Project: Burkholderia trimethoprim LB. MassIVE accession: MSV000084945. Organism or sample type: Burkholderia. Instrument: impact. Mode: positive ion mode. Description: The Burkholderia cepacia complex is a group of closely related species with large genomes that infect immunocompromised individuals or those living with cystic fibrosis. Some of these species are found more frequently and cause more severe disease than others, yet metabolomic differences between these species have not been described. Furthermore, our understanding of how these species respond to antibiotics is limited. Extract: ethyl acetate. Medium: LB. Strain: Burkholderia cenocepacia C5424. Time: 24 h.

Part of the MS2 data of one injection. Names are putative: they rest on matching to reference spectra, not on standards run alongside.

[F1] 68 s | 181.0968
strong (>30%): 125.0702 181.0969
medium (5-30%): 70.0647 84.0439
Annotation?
Ion formula C9H13N2O2+; adduct and structure open. May be an in-source fragment.
Peak assignments: 70.0647 C4H8N+ loss of C5H5NO2; 84.0439 C4H6NO+ loss of C5H7NO; 125.0702 C6H9N2O+ loss of C3H4O; 181.0969 precursor

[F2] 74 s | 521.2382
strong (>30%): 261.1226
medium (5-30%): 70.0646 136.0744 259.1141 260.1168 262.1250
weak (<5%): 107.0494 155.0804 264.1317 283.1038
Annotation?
Ion formula C28H33N4O6+; adduct and structure open. Likely class: Carboxylic acids and derivatives.
Peak assignments: 70.0646 C4H8N+; 107.0494 C7H7O+; 136.0744 C8H10NO+; 155.0804 C7H11N2O2+; 261.1226 C14H17N2O3+; 264.1317 C13H18N3O3+

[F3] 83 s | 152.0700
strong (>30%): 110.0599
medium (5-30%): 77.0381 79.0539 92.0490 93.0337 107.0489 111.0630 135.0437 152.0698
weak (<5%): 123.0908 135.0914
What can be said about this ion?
C8H10NO2+; most likely C8H9NO2 as [M+H]+. No structure assigned.
Peak assignments: 77.0381 C6H5+ loss of C2H5NO2; 79.0539 C6H7+ loss of C2H3NO2; 92.0490 C6H6N+ loss of C2H4O2; 93.0337 C6H5O+ loss of C2H5NO; 107.0489 C7H7O+ loss of CH3NO; 110.0599 C6H8NO+ loss of C2H2O; 135.0437 C8H7O2+ loss of NH3; 152.0698 precursor
Candidates for C8H9NO2 [M+H]+, with the chance of each: 1-(3-amino-4-hydroxyphenyl)ethanone, CC(=O)c1ccc(O)c(N)c1 0.26; Acetaminophen, CC(=O)Nc1ccc(O)cc1 0.19; 1-(3-amino-5-hydroxyphenyl)ethanone, CC(=O)c1cc(N)cc(O)c1 0.04; not listed 0.51

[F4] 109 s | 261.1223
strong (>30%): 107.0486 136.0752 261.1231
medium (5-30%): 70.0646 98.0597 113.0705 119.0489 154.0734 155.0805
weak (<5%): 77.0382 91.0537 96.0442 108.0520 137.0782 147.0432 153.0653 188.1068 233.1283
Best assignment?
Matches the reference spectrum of cyclo(tyrosyl-prolyl). Formula C14H16N2O3, ion [M+H]+, structure O=C1C(Cc2ccc(O)cc2)N=C(O)C2CCCN12.
Peak assignments: 70.0646 C4H8N+ pyrrolinium (proline/pyrrolidine immonium); 91.0537 C7H7+ benzyl/tropylium; 98.0597 C5H8NO+ loss of C9H9NO2; 107.0486 C7H7O+ hydroxybenzyl; 113.0705 C5H9N2O+ loss of C9H8O2; 119.0489 C8H7O+ loss of C6H10N2O2; 136.0752 C8H10NO+ tyrosine immonium; 147.0432 C9H7O2+ loss of C5H10N2O; 153.0653 C7H9N2O2+ loss of C7H8O; 155.0805 C7H11N2O2+ loss of C7H6O; 188.1068 C12H14NO+ loss of C2H3NO2; 233.1283 C13H17N2O2+ loss of CO; 261.1231 precursor

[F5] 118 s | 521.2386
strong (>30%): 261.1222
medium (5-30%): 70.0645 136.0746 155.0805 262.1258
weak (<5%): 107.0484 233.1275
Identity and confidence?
Ion formula C28H33N4O6+; adduct and structure open.
Peak assignments: 70.0645 C4H8N+; 136.0746 C8H10NO+; 155.0805 C7H11N2O2+; 261.1222 C14H17N2O3+

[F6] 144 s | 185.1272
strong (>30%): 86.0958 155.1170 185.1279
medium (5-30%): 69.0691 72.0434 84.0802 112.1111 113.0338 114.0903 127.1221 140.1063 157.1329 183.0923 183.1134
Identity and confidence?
C9H17N2O2+; most likely C9H16N2O2 as [M+H]+. No structure assigned.
Peak assignments: 69.0691 C5H9+ loss of C4H8N2O2; 72.0434 C3H6NO+ loss of C6H11NO; 84.0802 C5H10N+ loss of C4H7NO2; 86.0958 C5H12N+ loss of C4H5NO2; 112.1111 C7H14N+ loss of C2H3NO2; 113.0338 C4H5N2O2+ loss of C5H12; 114.0903 C6H12NO+ loss of C3H5NO; 127.1221 C7H15N2+ loss of C2H2O2; 140.1063 C8H14NO+ loss of CH3NO; 155.1170 C8H15N2O+ loss of CH2O; 157.1329 C8H17N2O+ loss of CO; 185.1279 precursor
Candidates for C9H16N2O2 [M+H]+, with the chance of each: 3-methyl-6-(2-methylpropyl)piperazine-2,5-dione, CC(C)CC1NC(=O)C(C)NC1=O 0.26; 3-[(2S)-Butan-2-yl]-6-methylpiperazine-2,5-dione, CCC(C)C1NC(=O)C(C)NC1=O 0.09; not listed 0.65

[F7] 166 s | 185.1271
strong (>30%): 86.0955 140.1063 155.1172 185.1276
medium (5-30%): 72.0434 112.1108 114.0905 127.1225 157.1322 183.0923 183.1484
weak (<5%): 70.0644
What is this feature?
C9H17N2O2+; most likely C9H16N2O2 as [M+H]+. No structure assigned.
Peak assignments: 70.0644 C4H8N+ loss of C5H9NO2; 72.0434 C3H6NO+ loss of C6H11NO; 86.0955 C5H12N+ loss of C4H5NO2; 112.1108 C7H14N+ loss of C2H3NO2; 114.0905 C6H12NO+ loss of C3H5NO; 127.1225 C7H15N2+ loss of C2H2O2; 140.1063 C8H14NO+ loss of CH3NO; 155.1172 C8H15N2O+ loss of CH2O; 157.1322 C8H17N2O+ loss of CO; 185.1276 precursor
Candidates for C9H16N2O2 [M+H]+, with the chance of each: 3-methyl-6-(2-methylpropyl)piperazine-2,5-dione, CC(C)CC1NC(=O)C(C)NC1=O 0.26; 3-[(2S)-Butan-2-yl]-6-methylpiperazine-2,5-dione, CCC(C)C1NC(=O)C(C)NC1=O 0.09; not listed 0.65

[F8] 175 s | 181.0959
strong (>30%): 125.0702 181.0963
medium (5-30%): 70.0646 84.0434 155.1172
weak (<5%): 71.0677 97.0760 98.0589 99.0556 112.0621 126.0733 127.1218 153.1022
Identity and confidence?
Ion formula C9H13N2O2+; adduct and structure open.
Peak assignments: 70.0646 C4H8N+ loss of C5H5NO2; 84.0434 C4H6NO+ loss of C5H7NO; 98.0589 C5H8NO+ loss of C4H5NO; 125.0702 C6H9N2O+ loss of C3H4O; 153.1022 C8H13N2O+ loss of CO; 181.0963 precursor

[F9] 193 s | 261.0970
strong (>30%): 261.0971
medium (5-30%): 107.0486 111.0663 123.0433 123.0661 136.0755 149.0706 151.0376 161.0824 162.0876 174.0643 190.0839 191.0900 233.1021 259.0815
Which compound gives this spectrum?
C12H13N4O3+; most likely C12H12N4O3 as [M+H]+. No structure assigned.
Peak assignments: 107.0486 C7H7O+ loss of C5H6N4O2; 111.0663 C4H7N4+ loss of C8H6O3; 123.0433 C7H7O2+ loss of C5H6N4O; 123.0661 C5H7N4+ loss of C7H6O3; 136.0755 C8H10NO+ loss of C4H3N3O2; 149.0706 C8H9N2O+ loss of C4H4N2O2; 151.0376 C8H7O3+ loss of C4H6N4; 161.0824 C8H9N4+ loss of C4H4O3; 174.0643 C9H8N3O+ loss of C3H5NO2; 233.1021 C11H13N4O2+ loss of CO; 261.0971 precursor
Candidates for C12H12N4O3 [M+H]+, with the chance of each: Nc1ncc(Cc2cc(O)c(C=O)c(O)c2)c(N)n1 (in silico) 0.16; not listed 0.84

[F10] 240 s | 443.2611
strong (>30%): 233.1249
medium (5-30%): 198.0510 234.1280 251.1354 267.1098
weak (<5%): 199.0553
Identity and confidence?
Ion formula C22H36N4NaO4+; adduct and structure open.
Peak assignments: 251.1354 C11H20N2NaO3+ loss of C11H16N2O

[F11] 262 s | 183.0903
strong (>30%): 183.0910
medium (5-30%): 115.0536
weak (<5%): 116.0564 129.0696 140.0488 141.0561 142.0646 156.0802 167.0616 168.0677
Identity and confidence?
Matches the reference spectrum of Harman. Formula C12H10N2, ion [M+H]+, structure Cc1nccc2c1[nH]c1ccccc12.
Peak assignments: 115.0536 C9H7+ loss of C3H4N2; 142.0646 C10H8N+ loss of C2H3N; 183.0910 precursor

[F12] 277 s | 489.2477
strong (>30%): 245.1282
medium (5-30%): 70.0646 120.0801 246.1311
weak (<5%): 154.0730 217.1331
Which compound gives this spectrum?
Ion formula C28H33N4O4+; adduct and structure open.
Peak assignments: 70.0646 C4H8N+; 120.0801 C8H10N+; 245.1282 C14H17N2O2+

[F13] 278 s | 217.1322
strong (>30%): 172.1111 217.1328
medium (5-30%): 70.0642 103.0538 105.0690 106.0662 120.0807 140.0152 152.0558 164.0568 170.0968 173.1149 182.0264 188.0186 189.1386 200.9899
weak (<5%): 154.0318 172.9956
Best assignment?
Ion formula C13H17N2O+; adduct and structure open. May be an in-source fragment.
Peak assignments: 70.0642 C4H8N+ loss of C9H9NO; 103.0538 C8H7+ loss of C5H10N2O; 105.0690 C8H9+ loss of C5H8N2O; 120.0807 C8H10N+ loss of C5H7NO; 170.0968 C12H12N+ loss of CH5NO; 172.1111 C12H14N+ loss of CH3NO; 189.1386 C12H17N2+ loss of CO; 217.1328 precursor

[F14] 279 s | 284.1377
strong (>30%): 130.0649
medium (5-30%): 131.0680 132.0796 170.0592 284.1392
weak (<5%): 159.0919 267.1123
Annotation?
Putatively cyclo(L-Trp-L-Pro) (C16H17N3O2, [M+H]+): O=C1NC(Cc2c[nH]c3ccccc23)C(=O)N2CCCC12.
Peak assignments: 130.0649 C9H8N+ indolylmethyl (quinolinium); 132.0796 C9H10N+ loss of C7H8N2O2; 159.0919 C10H11N2+ tryptophan immonium; 170.0592 C11H8NO+ loss of C5H10N2O; 284.1392 precursor

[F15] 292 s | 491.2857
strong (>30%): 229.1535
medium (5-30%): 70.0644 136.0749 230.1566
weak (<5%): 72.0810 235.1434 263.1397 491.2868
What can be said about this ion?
Ion formula C25H39N4O6+; adduct and structure open. Likely class: Carboxylic acids and derivatives.
Peak assignments: 70.0644 C4H8N+; 136.0749 C8H10NO+; 229.1535 C11H21N2O3+; 235.1434 C13H19N2O2+; 491.2868 precursor

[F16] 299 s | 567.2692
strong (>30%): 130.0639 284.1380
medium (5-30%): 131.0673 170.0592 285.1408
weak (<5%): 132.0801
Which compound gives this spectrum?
Ion formula C32H35N6O4+; adduct and structure open.
Peak assignments: 130.0639 C9H8N+; 132.0801 C9H10N+; 170.0592 C11H8NO+; 284.1380 C16H18N3O2+

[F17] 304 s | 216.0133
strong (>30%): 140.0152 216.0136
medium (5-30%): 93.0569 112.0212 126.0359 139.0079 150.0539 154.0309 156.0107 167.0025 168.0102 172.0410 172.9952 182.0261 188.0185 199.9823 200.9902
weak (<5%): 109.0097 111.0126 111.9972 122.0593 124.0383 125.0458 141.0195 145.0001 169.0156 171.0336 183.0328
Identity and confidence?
C8H10NO2S2+; most likely C8H9NO2S2 as [M+H]+. No structure assigned.
Peak assignments: 109.0097 C6H5S+ loss of C2H5NO2S; 112.0212 C5H6NS+ loss of C3H4O2S; 122.0593 C7H8NO+ loss of CH2OS2; 124.0383 C6H6NO2+ loss of C2H4S2; 126.0359 C6H8NS+ loss of C2H2O2S; 140.0152 C6H6NOS+ loss of C2H4OS; 150.0539 C8H8NO2+ loss of H2S2; 154.0309 C7H8NOS+ loss of CH2OS; 156.0107 C6H6NO2S+ loss of C2H4S; 168.0102 C7H6NO2S+ loss of CH4S; 172.0410 C7H10NO2S+ loss of CS; 182.0261 C8H8NO2S+ loss of H2S; 188.0185 C7H10NOS2+ loss of CO; 199.9823 C7H6NO2S2+ loss of CH4; 216.0136 precursor
Candidates for C8H9NO2S2 [M+H]+, with the chance of each: CSC1=CC(=O)C(N)=C(SC)C1=O (in silico) 0.08; CSC1=C(SC)C(=O)C(N)=CC1=O (in silico) 0.07; not listed 0.85

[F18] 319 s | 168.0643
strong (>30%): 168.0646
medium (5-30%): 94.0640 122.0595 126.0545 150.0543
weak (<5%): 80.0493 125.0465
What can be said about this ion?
C8H10NO3+; most likely C8H9NO3 as [M+H]+. No structure assigned.
Peak assignments: 80.0493 C5H6N+ loss of C3H4O3; 94.0640 C6H8N+ loss of C2H2O3; 122.0595 C7H8NO+ loss of CH2O2; 126.0545 C6H8NO2+ loss of C2H2O; 150.0543 C8H8NO2+ loss of H2O; 168.0646 precursor
Candidates for C8H9NO3 [M+H]+, with the chance of each: 2-acetyl-3-hydroxy-1-methylpyridin-4-one, CC(=O)c1c(O)c(=O)ccn1C 0.06; Pyridoxal, Cc1ncc(CO)c(C=O)c1O 0.05; not listed 0.89

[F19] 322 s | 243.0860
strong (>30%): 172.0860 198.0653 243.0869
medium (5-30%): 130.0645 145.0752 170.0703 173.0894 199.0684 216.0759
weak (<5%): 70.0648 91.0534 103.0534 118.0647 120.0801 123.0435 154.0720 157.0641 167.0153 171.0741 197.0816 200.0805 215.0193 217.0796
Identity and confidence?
Level 2: lumichrome | C12H10N4O2 | [M+H]+ | Cc1cc2nc3[nH]c(=O)[nH]c(=O)c3nc2cc1C.
Peak assignments: 91.0534 C7H7+ loss of C5H4N4O2; 103.0534 C8H7+ loss of C4H4N4O2; 118.0647 C8H8N+ loss of C4H3N3O2; 130.0645 C9H8N+ loss of C3H3N3O2; 145.0752 C9H9N2+ loss of C3H2N2O2; 170.0703 C10H8N3+ loss of C2H3NO2; 172.0860 C10H10N3+ loss of C2HNO2; 197.0816 C11H9N4+ loss of CH2O2; 198.0653 C11H8N3O+ loss of CH3NO; 200.0805 C11H10N3O+ loss of HNCO; 216.0759 C11H10N3O2+ loss of HCN; 243.0869 precursor

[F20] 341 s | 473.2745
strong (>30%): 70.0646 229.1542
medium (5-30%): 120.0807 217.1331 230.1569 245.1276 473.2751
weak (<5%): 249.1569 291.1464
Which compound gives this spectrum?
C25H37N4O5+; most likely C25H36N4O5 as [M+H]+. No structure assigned.
Peak assignments: 70.0646 C4H8N+; 120.0807 C8H10N+; 217.1331 C13H17N2O+; 229.1542 C11H21N2O3+; 245.1276 C14H17N2O2+; 473.2751 precursor
Candidates for C25H36N4O5 [M+H]+, with the chance of each: CCC(C)C(NC(=O)C1CCCN1C(=O)C(Cc1ccccc1)NC(=O)C1CCCN1)C(=O)O (in silico) 0.16; CC(C)CC(NC(=O)C1CCCN1C(=O)C(Cc1ccccc1)NC(=O)C1CCCN1)C(=O)O (in silico) 0.05; not listed 0.79

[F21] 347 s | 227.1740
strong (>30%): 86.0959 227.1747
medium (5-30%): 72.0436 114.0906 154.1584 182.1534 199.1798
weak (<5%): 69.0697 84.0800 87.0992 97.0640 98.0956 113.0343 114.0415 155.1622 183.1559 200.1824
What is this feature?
Ion formula C12H23N2O2+; adduct and structure open.
Peak assignments: 69.0697 C5H9+ loss of C7H14N2O2; 72.0436 C3H6NO+ loss of C9H17NO; 86.0959 C5H12N+ loss of C7H11NO2; 98.0956 C6H12N+ loss of C6H11NO2; 114.0906 C6H12NO+ loss of C6H11NO; 154.1584 C10H20N+ loss of C2H3NO2; 182.1534 C11H20NO+ loss of CH3NO; 199.1798 C11H23N2O+ loss of CO; 227.1747 precursor

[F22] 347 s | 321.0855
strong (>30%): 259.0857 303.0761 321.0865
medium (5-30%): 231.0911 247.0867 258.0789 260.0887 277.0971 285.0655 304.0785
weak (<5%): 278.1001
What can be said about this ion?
C18H13N2O4+; most likely C18H12N2O4 as [M+H]+. No structure assigned.
Peak assignments: 231.0911 C16H11N2+ loss of C2H2O4; 247.0867 C16H11N2O+ loss of C2H2O3; 259.0857 C17H11N2O+ loss of CH2O3; 277.0971 C17H13N2O2+ loss of CO2; 303.0761 C18H11N2O3+ loss of H2O; 321.0865 precursor
